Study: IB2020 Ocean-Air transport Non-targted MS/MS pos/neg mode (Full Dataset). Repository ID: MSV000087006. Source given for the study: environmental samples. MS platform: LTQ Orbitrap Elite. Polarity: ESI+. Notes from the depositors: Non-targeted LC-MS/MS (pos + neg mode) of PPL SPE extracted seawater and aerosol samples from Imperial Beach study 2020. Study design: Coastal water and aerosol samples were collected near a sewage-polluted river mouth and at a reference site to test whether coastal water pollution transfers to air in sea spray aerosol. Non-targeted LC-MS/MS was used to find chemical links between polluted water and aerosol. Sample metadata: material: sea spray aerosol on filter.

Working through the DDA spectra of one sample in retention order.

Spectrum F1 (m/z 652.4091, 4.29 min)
strong (>30%): 89.0592 [C4H9O2+] 133.0854 [C6H13O3+]
medium (5-30%): 87.0435 [C4H7O2+] 107.0697 131.0698 [C6H11O3+] 177.1115 [C8H17O4+]
weak (<5%): 117.0902 [C6H13O2+] 130.0856 175.0955 [C8H15O4+]
Best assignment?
Level 3: C28H58O15 | [M+NH4]+ | HO-PEG14-OH or isomer | OCCOCCOCCOCCOCCOCCOCCOCCOCCOCCOCCOCCOCCOCCO

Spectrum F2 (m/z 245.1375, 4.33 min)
strong (>30%): 97.1005 [C7H13+] 125.0955 [C8H13O+] 189.1113 [C9H17O4+ loss of C3H4O] 245.1366 [precursor]
medium (5-30%): 83.0849 [C6H11+] 107.0849 [C8H11+] 135.0797 [C9H11O+] 143.1059 153.0903 [C9H13O2+ loss of C3H8O3] 171.1008 [C9H15O3+ loss of C3H6O2]
Best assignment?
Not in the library, but it fragments like Diethyl 2-methyl-3-oxosuccinate (CCOC(=O)C(=O)C(C)C(=O)OCC) offset by +42.0470 = +C3H6. Likely C12H20O5, observed as [M+H]+. The link is tentative.

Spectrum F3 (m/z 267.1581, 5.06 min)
strong (>30%): 203.1422 [C14H19O+ loss of CH2O2 + H2O] 221.1524 [C14H21O2+ loss of CH2O2] 231.1366 [C15H19O2+ loss of 2 H2O] 249.1472 [C15H21O3+ loss of H2O] 267.1570 [precursor]
medium (5-30%): 175.0746 191.1057 [C12H15O2+ loss of C3H8O2] 207.1004 [C12H15O3+ loss of C3H8O] 221.1162 [C13H17O3+ loss of C2H6O] 249.1125
What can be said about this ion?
Likely formula C15H22O4 ([M+H]+, ion C15H23O4+). (p = 0.80).
Chance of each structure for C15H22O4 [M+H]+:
  0.21 CC1=COC2OC3(C)CCC4C(C)CCC1C24OO3
  0.03 Deoxyartemisinin, CC1CCC2C(C)C(=O)OC3OC4(C)CCC1C32O4
  0.76 none of these

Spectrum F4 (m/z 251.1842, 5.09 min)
strong (>30%): 89.0590 [C4H9O2+] 133.0851 [C6H13O3+]
medium (5-30%): 101.0953 [C6H13O+] 107.0696 [C4H11O3+] 145.1214 [C8H17O2+] 177.1117 [C8H17O4+ loss of C4H10O] 195.1217 [C8H19O5+ loss of C4H8] 233.1151 233.1506 251.1830 [precursor]
Which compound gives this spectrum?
Tentative: Tetraethyleneglycol monobutyl ether (C12H26O5, [M+H]+), CCCCOCCOCCOCCOCCO, or a close isomer.

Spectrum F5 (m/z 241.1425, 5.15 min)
strong (>30%): 177.1265 [C12H17O+ loss of CH2O2 + H2O] 195.1368 [C12H19O2+ loss of CH2O2] 205.1212 [C13H17O2+ loss of 2 H2O] 209.1158 [C12H17O3+ loss of CH4O] 223.1314 [C13H19O3+ loss of H2O]
medium (5-30%): 58.0637 123.1161 [C9H15+] 181.0847 [C10H13O3+ loss of C3H8O] 181.1214 [C11H17O2+ loss of C2H4O2] 187.1113 [C13H15O+ loss of 3 H2O]
What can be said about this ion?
Likely formula C13H20O4 ([M+H]+, ion C13H21O4+). (p = 0.78)

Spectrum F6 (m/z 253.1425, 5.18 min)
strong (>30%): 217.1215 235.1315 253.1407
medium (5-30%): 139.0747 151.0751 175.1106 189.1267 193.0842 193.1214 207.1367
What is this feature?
Unknown.

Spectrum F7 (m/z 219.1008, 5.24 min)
strong (>30%): 219.1010 [precursor]
medium (5-30%): 159.0799 [C11H11O+ loss of C2H4O2] 159.1162 173.0957 [C12H13O+ loss of CH2O2] 173.1317 177.0900 [C11H13O2+ loss of C2H2O] 183.0797 [C13H11O+ loss of 2 H2O] 191.1058 [C12H15O2+ loss of CO] 201.0902 [C13H13O2+ loss of H2O] 201.1264
Which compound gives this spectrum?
Composition C13H15O3+; not identified further. (p = 0.99)

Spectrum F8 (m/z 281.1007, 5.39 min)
strong (>30%): 193.0488 [C10H9O4+ loss of C4H8O2] 281.1001 [precursor]
medium (5-30%): 211.0590 [C10H11O5+ loss of C4H6O] 221.0799 [C12H13O4+ loss of C2H4O2] 263.0901 [C14H15O5+ loss of H2O] 263.1253
weak (<5%): 203.0692 [C12H11O3+ loss of C2H6O3] 221.1148 235.1317 263.1603
Best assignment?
Likely formula C14H16O6 ([M+H]+, ion C14H17O6+). (p = 0.78)

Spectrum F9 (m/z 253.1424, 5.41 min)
strong (>30%): 175.1111 [C12H15O+ loss of C2H6O3] 193.1215 [C12H17O2+ loss of C2H4O2] 207.1370 [C13H19O2+ loss of CH2O2] 235.1317 [C14H19O3+ loss of H2O] 253.1396 [precursor]
medium (5-30%): 135.1161 [C10H15+] 137.0955 [C9H13O+] 189.1267 [C13H17O+ loss of CH2O2 + H2O] 193.0854 [C11H13O3+ loss of C3H8O] 217.1213 [C14H17O2+ loss of 2 H2O]
Which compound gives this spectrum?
Likely formula C14H20O4 ([M+H]+, ion C14H21O4+). (p = 0.85)

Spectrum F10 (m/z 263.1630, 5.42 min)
strong (>30%): 263.1626 [precursor]
medium (5-30%): 217.1578 [C15H21O+ loss of CH2O2] 245.1526 [C16H21O2+ loss of H2O]
weak (<5%): 147.0800 [C10H11O+] 179.1061 [C11H15O2+ loss of C5H8O] 203.1057 [C13H15O2+ loss of C3H8O] 203.1419 [C14H19O+ loss of C2H4O2] 205.1212 [C13H17O2+ loss of C3H6O] 217.1208 [C14H17O2+ loss of C2H6O] 245.1181
Best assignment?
Likely formula C16H22O3 ([M+H]+, ion C16H23O3+). (p = 0.96)

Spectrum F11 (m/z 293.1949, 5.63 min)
strong (>30%): 101.0591 [C5H9O2+]
medium (5-30%): 149.0227 203.0696 229.1582 233.1153 235.1301 247.1321 247.1674 275.1249 275.1617
Identity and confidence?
Composition C14H29O6+; not identified further. (p = 0.98)

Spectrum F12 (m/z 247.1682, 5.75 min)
strong (>30%): 247.1680 [precursor]
medium (5-30%): 189.1266 [C13H17O+ loss of C3H6O] 229.1577 [C16H21O+ loss of H2O]
weak (<5%): 147.0798 [C10H11O+] 173.1317 [C13H17+ loss of C3H6O2] 174.1395 [C13H18+•] 187.1109 [C13H15O+ loss of C3H8O] 187.1471 [C14H19+ loss of C2H4O2] 205.1213 [C13H17O2+ loss of C3H6] 205.1578 [C14H21O+ loss of C2H2O]
What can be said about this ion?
Composition C16H23O2+; not identified further. (p = 1.00)

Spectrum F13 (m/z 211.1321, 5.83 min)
strong (>30%): 193.1212 [C12H17O2+ loss of H2O] 211.1322 [precursor]
medium (5-30%): 137.0591 [C8H9O2+ loss of C4H10O] 137.0955 [C9H13O+ loss of C3H6O2] 151.0749 [C9H11O2+ loss of C3H8O] 151.1111 [C10H15O+ loss of C2H4O2] 165.1270 [C11H17O+ loss of CH2O2] 169.1211 [C10H17O2+ loss of C2H2O] 179.0695 193.0859
What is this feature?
Composition C12H19O3+; not identified further. (p = 1.00)

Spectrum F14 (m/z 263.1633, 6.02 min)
strong (>30%): 263.1630 [precursor]
medium (5-30%): 95.0486 [C6H7O+] 203.1422 [C14H19O+ loss of C2H4O2] 205.1210 [C13H17O2+ loss of C3H6O] 217.1575 [C15H21O+ loss of CH2O2] 221.1525 [C14H21O2+ loss of C2H2O] 245.1525 [C16H21O2+ loss of H2O] 245.1870
weak (<5%): 135.0799 [C9H11O+] 227.1424 [C16H19O+ loss of 2 H2O]
What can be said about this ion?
Composition C16H23O3+; not identified further. (p = 1.00)

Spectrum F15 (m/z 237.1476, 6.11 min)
strong (>30%): 219.1367 [C14H19O2+ loss of H2O] 237.1464 [precursor]
medium (5-30%): 121.1007 [C9H13+] 159.1161 [C12H15+ loss of C2H6O3] 177.0904 [C11H13O2+ loss of C3H8O] 177.1265 [C12H17O+ loss of C2H4O2] 191.1061 [C12H15O2+ loss of C2H6O] 191.1422 [C13H19O+ loss of CH2O2] 201.1265 [C14H17O+ loss of 2 H2O] 205.0486
Identity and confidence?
Composition C14H21O3+; not identified further. (p = 1.00)

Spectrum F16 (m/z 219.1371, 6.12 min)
strong (>30%): 219.1366 [precursor]
medium (5-30%): 157.1005 [C12H13+ loss of C2H6O2] 159.1162 [C12H15+ loss of C2H4O2] 173.1319 [C13H17+ loss of CH2O2] 183.1161 [C14H15+ loss of 2 H2O] 201.0901 201.1265 [C14H17O+ loss of H2O]
weak (<5%): 159.0799 [C11H11O+ loss of C3H8O] 177.0905 [C11H13O2+ loss of C3H6] 177.1267 [C12H17O+ loss of C2H2O]
Which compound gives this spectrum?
Composition C14H19O2+; not identified further. (p = 1.00)

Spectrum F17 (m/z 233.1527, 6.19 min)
strong (>30%): 173.1317 [C13H17+ loss of C2H4O2] 233.1524 [precursor]
medium (5-30%): 119.0849 [C9H11+] 171.1162 [C13H15+ loss of C2H6O2] 175.1109 [C12H15O+ loss of C3H6O] 197.1317 [C15H17+ loss of 2 H2O] 215.1420 [C15H19O+ loss of H2O]
weak (<5%): 133.1006 [C10H13+] 173.0956 [C12H13O+ loss of C3H8O] 187.1473 [C14H19+ loss of CH2O2]
What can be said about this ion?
Composition C15H21O2+; not identified further. (p = 1.00)

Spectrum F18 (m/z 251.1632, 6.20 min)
strong (>30%): 233.1525 [C15H21O2+ loss of H2O] 251.1623 [precursor]
medium (5-30%): 173.1320 [C13H17+ loss of C2H6O3] 177.0903 [C11H13O2+ loss of C4H10O] 191.1059 [C12H15O2+ loss of C3H8O] 191.1421 [C13H19O+ loss of C2H4O2] 205.1217 [C13H17O2+ loss of C2H6O] 205.1580 [C14H21O+ loss of CH2O2] 215.1420 [C15H19O+ loss of 2 H2O] 233.1183
Annotation?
Likely formula C15H22O3 ([M+H]+, ion C15H23O3+). (p = 0.91)

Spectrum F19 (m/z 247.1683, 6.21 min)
strong (>30%): 247.1680 [precursor]
medium (5-30%): 189.1266 [C13H17O+ loss of C3H6O] 229.1577 [C16H21O+ loss of H2O]
weak (<5%): 135.0798 [C9H11O+] 147.0797 [C10H11O+] 173.1316 [C13H17+ loss of C3H6O2] 174.1394 [C13H18+•] 187.1111 [C13H15O+ loss of C3H8O] 187.1471 [C14H19+ loss of C2H4O2] 205.1578 [C14H21O+ loss of C2H2O]
Best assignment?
Composition C16H23O2+; not identified further. (p = 1.00)

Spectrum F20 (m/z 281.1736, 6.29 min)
strong (>30%): 263.1626 [C16H23O3+ loss of H2O] 281.1738 [precursor]
medium (5-30%): 207.1001 [C12H15O3+ loss of C4H10O] 221.1154 [C13H17O3+ loss of C3H8O] 221.1514 235.1321 [C14H19O3+ loss of C2H6O] 237.0893 245.1523 [C16H21O2+ loss of 2 H2O] 249.1468 [C15H21O3+ loss of CH4O] 263.1246
What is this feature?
Composition C16H25O4+; not identified further. (p = 1.00)

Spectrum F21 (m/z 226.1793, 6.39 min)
strong (>30%): 180.1742 [C12H22N+ loss of CH2O2] 226.1796 [precursor]
medium (5-30%): 81.0695 [C6H9+] 83.0851 [C6H11+] 95.0851 [C7H11+] 163.1478 [C12H19+ loss of CH5NO2] 173.1321 [C13H17+ loss of 2 H2O + NH3] 181.1582 [C12H21O+ loss of CH3NO] 198.1848 [C12H24NO+ loss of CO] 208.1690 [C13H22NO+ loss of H2O]
Best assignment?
Composition C13H24NO2+; not identified further. (p = 1.00)

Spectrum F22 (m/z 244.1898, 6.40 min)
strong (>30%): 226.1793 [C13H24NO2+ loss of H2O]
medium (5-30%): 163.1476 [C12H19+ loss of CH7NO3] 180.1740 [C12H22N+ loss of CH2O2 + H2O] 181.1586 [C12H21O+ loss of CH5NO2] 198.1844 [C12H24NO+ loss of CH2O2] 208.1686 [C13H22NO+ loss of 2 H2O]
weak (<5%): 173.1317 227.1622
What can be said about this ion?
Likely formula C13H25NO3 ([M+H]+, ion C13H26NO3+). Likely class: Fatty Acyls. (p = 0.97).
Chance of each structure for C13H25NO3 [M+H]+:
  0.21 13-amino-13-oxotridecanoic acid, NC(=O)CCCCCCCCCCCC(=O)O (in silico)
  0.79 none of these

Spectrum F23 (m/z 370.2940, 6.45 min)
strong (>30%): 370.2940 [precursor]
medium (5-30%): 72.0804 [C4H10N+] 123.1164 [C9H15+]
weak (<5%): 73.0837 81.0695 [C6H9+] 98.0960 [C6H12N+] 124.1198 154.1586 [C10H20N+] 217.1429
Annotation?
Level 3: C21H39NO4 | [M+H]+ | Methyl 1,2,2,6,6-pentamethyl-4-piperidinyl sebacate or isomer | COC(=O)CCCCCCCCC(=O)OC1CC(C)(C)N(C)C(C)(C)C1

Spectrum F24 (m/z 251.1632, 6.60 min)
strong (>30%): 251.1627 [precursor]
medium (5-30%): 191.1423 [C13H19O+ loss of C2H4O2] 233.1527 [C15H21O2+ loss of H2O]
weak (<5%): 153.0904 [C9H13O2+ loss of C6H10O] 191.1062 [C12H15O2+ loss of C3H8O] 193.1217 [C12H17O2+ loss of C3H6O] 205.1205 [C13H17O2+ loss of C2H6O] 205.1576 [C14H21O+ loss of CH2O2] 215.1422 [C15H19O+ loss of 2 H2O] 233.1190
Identity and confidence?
Likely formula C15H22O3 ([M+H]+, ion C15H23O3+). (p = 0.90)

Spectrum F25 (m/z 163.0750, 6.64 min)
strong (>30%): 105.0328 [C7H5O+ loss of C3H6O] 163.0741 [precursor]
medium (5-30%): 139.9815
weak (<5%): 107.0848 121.1006 135.0798 [C9H11O+ loss of CO] 135.1161 145.0641 [C10H9O+ loss of H2O] 145.1004
Identity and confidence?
Composition C10H11O2+; not identified further. (p = 1.00)

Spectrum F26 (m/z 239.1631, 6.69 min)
strong (>30%): 239.1618 [precursor]
medium (5-30%): 109.0643 [C7H9O+] 123.0798 [C8H11O+] 133.1006 [C10H13+] 151.1112 [C10H15O+ loss of C4H8O2] 175.1474 [C13H19+ loss of CH2O2 + H2O] 193.1581 [C13H21O+ loss of CH2O2] 211.1677 [C13H23O2+ loss of CO] 221.1168 221.1526 [C14H21O2+ loss of H2O]
Annotation?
Composition C14H23O3+; not identified further. (p = 0.99)

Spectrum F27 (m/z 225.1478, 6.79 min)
strong (>30%): 207.1368 [C13H19O2+ loss of H2O] 225.1474 [precursor]
medium (5-30%): 161.1317 [C12H17+ loss of CH2O2 + H2O] 165.0901 [C10H13O2+ loss of C3H8O] 165.1268 [C11H17O+ loss of C2H4O2] 179.1419 [C12H19O+ loss of CH2O2] 193.1219 [C12H17O2+ loss of CH4O] 197.0950 207.1017 219.0796
What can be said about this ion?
Composition C13H21O3+; not identified further. (p = 1.00).
Chance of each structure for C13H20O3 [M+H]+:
  0.35 Methyl jasmonate, CCC=CCC1C(=O)CCC1CC(=O)OC
  0.14 Cadopherone D, CCC(C)C1=C2C(=O)OCC2C(C)C(C)O1
  0.12 Cadopherone A, CCC(C)C1=C2C(=O)OC(C)C(C)C2CO1
  0.39 none of these

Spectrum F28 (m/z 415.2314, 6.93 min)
strong (>30%): 97.1006 [C7H13+] 125.0956 [C8H13O+] 189.1115 [C9H17O4+]
medium (5-30%): 83.0850 [C6H11+] 107.0850 [C8H11+] 143.1062 [C8H15O2+] 153.0904 [C9H13O2+] 171.1009 [C9H15O3+] 227.1270 [C12H19O4+] 415.2294 [precursor]
What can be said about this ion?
Composition C21H35O8+; not identified further. (p = 0.96)

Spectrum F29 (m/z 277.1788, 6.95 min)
strong (>30%): 231.1738 [C16H23O+ loss of CH2O2] 277.1790 [precursor]
medium (5-30%): 109.0644 123.0801 [C8H11O+] 213.1634 [C16H21+ loss of CH2O2 + H2O]
weak (<5%): 97.0644 [C6H9O+] 121.1009 [C9H13+] 139.1114 [C9H15O+] 167.1063 259.1686 [C17H23O2+ loss of H2O]
What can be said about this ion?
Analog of Steviol (C=C1CC23CCC4C(C)(C(=O)O)CCCC4(C)C2CCC1(O)C3); mass difference -42.0470, -C3H6. That gives C17H24O3 ([M+H]+). The scaffold is a hypothesis.

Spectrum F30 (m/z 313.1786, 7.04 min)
strong (>30%): 185.0952 [C13H13O+] 313.1782 [precursor]
medium (5-30%): 159.0797 [C11H11O+] 267.1733 [C19H23O+ loss of CH2O2]
weak (<5%): 145.0641 157.1006 171.1162 197.0951 [C14H13O+] 211.1109 [C15H15O+] 249.1635
Identity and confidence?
Composition C20H25O3+; not identified further. (p = 1.00)

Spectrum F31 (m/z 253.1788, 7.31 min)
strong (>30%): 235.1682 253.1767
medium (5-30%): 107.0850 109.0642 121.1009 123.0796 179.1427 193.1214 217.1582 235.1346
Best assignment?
No confident match or formula.

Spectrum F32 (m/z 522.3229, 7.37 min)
strong (>30%): 126.0215 [C2H8NO3S+] 379.2974 [C27H39O+] 504.3122 [C29H46NO4S+ loss of H2O]
medium (5-30%): 145.1002 [C11H13+] 159.1161 [C12H15+] 241.1949 [C18H25+] 250.1100 [C10H20NO4S+] 253.1939 [C19H25+] 269.1908 361.2870 [C27H37+]
What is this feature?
Level 3: related to the [M+H-2H2O]+ ion of Taurocholic acid, CC(CCC(=O)NCCS(=O)(=O)O)C1CCC2C3C(O)CC4CC(O)CCC4(C)C3CC(O)C12C, with +C3H6 (+42.0470 Da). Ion formula C29H48NO5S+. The scaffold is a hypothesis.

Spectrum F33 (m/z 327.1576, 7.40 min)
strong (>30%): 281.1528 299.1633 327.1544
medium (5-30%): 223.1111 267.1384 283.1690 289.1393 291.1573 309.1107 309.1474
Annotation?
Unknown.

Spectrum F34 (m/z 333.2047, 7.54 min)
strong (>30%): 333.2037 [precursor]
medium (5-30%): 173.1317 [C13H17+] 241.1942 [C18H25+ loss of C2H4O4] 243.2097 [C18H27+ loss of C2H2O4] 259.2042 [C18H27O+ loss of C2H2O3] 269.1889 [C19H25O+ loss of CH2O2 + H2O] 287.1992 [C19H27O2+ loss of CH2O2] 315.1949 [C20H27O3+ loss of H2O]
weak (<5%): 159.1161 [C12H15+] 203.1053 [C13H15O2+]
What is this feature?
Composition C20H29O4+; not identified further. (p = 1.00)

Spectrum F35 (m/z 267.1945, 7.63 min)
strong (>30%): 249.1475 249.1842 [C16H25O2+ loss of H2O] 267.1937 [precursor]
medium (5-30%): 107.0851 [C8H11+] 121.1007 [C9H13+] 125.0957 [C8H13O+] 147.1161 [C11H15+] 221.1533 [C14H21O2+ loss of C2H6O] 225.1280 231.1366
What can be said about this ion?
Likely formula C16H26O3 ([M+H]+, ion C16H27O3+). (p = 0.91).
Chance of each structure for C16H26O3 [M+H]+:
  0.08 9-(5-propylfuran-2-yl)nonanoic acid, CCCc1ccc(CCCCCCCCC(=O)O)o1
  0.05 3,4-Dimethyl-5-propyl-2-furanheptanoic acid, CCCc1oc(CCCCCCC(=O)O)c(C)c1C
  0.87 none of these

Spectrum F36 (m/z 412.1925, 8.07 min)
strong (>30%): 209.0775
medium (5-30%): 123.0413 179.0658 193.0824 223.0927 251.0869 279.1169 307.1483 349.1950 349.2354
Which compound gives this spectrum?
Not annotated.

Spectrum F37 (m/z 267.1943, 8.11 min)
strong (>30%): 249.1841 [C16H25O2+ loss of H2O] 267.1945 [precursor]
medium (5-30%): 85.0643 123.0799 [C8H11O+] 137.0956 [C9H13O+]
weak (<5%): 95.0849 [C7H11+] 121.1006 [C9H13+] 147.1163 [C11H15+] 231.1737 [C16H23O+ loss of 2 H2O] 239.1994
What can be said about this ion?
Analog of FA 18:2;O; mass difference -30.0470, -C2H6. So [M+H]+ of C16H26O3. Treat the relationship as a lead only.

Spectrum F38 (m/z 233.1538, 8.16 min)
strong (>30%): 233.1520 [precursor]
medium (5-30%): 173.1316 [C13H17+ loss of C2H4O2] 175.1107 [C12H15O+ loss of C3H6O] 215.1420 [C15H19O+ loss of H2O]
weak (<5%): 149.0954 [C10H13O+ loss of C5H8O] 173.0952 [C12H13O+ loss of C3H8O] 187.1472 [C14H19+ loss of CH2O2] 191.1061 [C12H15O2+ loss of C3H6] 191.1420 [C13H19O+ loss of C2H2O] 215.1055
Identity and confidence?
Composition C15H21O2+; not identified further. (p = 1.00)
